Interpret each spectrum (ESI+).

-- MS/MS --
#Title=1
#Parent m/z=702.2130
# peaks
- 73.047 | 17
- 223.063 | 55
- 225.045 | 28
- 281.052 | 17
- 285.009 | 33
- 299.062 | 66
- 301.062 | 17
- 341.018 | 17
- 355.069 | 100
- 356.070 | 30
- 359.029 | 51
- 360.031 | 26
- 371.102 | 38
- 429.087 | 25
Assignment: Not annotated. Observed at 9.3 min.

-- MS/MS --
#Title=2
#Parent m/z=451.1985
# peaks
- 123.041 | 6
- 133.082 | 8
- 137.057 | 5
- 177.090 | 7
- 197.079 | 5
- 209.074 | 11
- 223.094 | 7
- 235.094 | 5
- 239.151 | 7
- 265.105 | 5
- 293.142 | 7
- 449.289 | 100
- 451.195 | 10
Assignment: No confident match or formula. Observed at 9.6 min.

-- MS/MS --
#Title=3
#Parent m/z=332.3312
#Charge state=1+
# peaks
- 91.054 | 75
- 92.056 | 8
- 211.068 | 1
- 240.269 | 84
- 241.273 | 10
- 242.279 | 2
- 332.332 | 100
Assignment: Benzyl-dimethyl-tetradecylammonium, CCCCCCCCCCCCCC[N+](C)(C)Cc1ccccc1 or a close isomer (C23H42N, [M]+). Class: Benzene and substituted derivatives. Confidence 0.97. Observed at 7.1 min.
Peak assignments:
332.332 = C23H42N+ (precursor)
240.269 = C16H34N+ (C7H8 lost)
91.054 = C7H7+
Structure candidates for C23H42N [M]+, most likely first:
Benzyl-dimethyl-tetradecylammonium, CCCCCCCCCCCCCC[N+](C)(C)Cc1ccccc1 0.97
something else 0.03

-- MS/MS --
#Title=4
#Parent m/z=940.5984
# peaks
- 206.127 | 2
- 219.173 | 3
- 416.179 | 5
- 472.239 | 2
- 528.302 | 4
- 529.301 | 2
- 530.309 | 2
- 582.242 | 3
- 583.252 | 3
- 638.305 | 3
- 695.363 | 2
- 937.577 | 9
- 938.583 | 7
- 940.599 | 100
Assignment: Not annotated. Observed at 9.4 min.

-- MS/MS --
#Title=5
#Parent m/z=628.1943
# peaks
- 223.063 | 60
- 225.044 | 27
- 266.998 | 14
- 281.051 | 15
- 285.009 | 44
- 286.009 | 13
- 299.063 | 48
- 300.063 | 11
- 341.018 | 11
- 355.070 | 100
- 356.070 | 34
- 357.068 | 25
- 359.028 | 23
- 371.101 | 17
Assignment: Unassigned. Observed at 8.8 min.

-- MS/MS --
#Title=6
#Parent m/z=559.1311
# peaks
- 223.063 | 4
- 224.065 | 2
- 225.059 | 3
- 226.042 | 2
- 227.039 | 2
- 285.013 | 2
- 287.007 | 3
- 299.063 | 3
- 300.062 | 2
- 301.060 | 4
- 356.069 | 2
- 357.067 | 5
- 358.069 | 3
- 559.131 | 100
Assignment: Unknown. Observed at 8.3 min.

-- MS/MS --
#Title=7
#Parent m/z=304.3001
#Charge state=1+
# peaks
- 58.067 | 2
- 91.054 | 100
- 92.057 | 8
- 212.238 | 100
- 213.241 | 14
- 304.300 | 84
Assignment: Benzododecinium, CCCCCCCCCCCC[N+](C)(C)Cc1ccccc1 or a close isomer (C21H38N, [M]+). Confidence 0.96. Observed at 6.4 min.
Peak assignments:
304.300 = C21H38N+ (precursor)
212.238 = C14H30N+ (C7H8 lost)
91.054 = C7H7+
Structure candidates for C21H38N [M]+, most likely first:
Benzododecinium, CCCCCCCCCCCC[N+](C)(C)Cc1ccccc1 0.96
something else 0.04

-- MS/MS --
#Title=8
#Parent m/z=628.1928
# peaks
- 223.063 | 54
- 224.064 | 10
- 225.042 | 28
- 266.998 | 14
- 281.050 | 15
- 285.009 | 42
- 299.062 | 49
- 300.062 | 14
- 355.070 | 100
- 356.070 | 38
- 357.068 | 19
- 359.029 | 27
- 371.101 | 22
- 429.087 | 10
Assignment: Unassigned. Observed at 8.8 min.

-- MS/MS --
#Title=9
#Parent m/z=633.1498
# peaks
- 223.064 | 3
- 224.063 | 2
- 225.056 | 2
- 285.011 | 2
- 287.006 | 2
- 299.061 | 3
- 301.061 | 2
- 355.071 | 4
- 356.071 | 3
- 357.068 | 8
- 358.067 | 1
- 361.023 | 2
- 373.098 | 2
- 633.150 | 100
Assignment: Unassigned. Observed at 8.8 min.

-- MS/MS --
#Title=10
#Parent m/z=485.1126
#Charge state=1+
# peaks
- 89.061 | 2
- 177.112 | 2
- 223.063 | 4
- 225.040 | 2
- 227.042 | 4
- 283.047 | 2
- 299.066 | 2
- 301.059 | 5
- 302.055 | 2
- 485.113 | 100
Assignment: Composition C23H21F3N2NaO3S+; not identified further. Another ion of the same compound would help confirm this. Confidence 0.90. Observed at 7.6 min.
Peak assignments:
485.113 = C23H21F3N2NaO3S+ (precursor)
225.040 = C8H11F2O3S+
223.063 = C12H9FN2Na+

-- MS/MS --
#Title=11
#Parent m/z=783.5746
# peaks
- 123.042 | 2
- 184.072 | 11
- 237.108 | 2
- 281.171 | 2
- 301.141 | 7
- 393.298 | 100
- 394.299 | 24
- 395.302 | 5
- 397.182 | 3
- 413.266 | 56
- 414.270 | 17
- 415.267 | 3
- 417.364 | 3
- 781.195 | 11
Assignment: Unknown. Observed at 9.0 min.

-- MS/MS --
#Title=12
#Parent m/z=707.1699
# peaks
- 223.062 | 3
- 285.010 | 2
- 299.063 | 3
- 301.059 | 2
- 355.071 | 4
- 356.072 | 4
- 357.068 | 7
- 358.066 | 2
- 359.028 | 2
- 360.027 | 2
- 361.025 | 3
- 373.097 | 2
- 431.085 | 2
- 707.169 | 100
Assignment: Not annotated. Observed at 9.3 min.

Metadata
Organism: Homo sapiens
Acquired on: maXis
Sample metadata: treatment: storage in freezer for 3 months; material: urine
Dataset: Urine Storage Study 5.16.22
Keywords: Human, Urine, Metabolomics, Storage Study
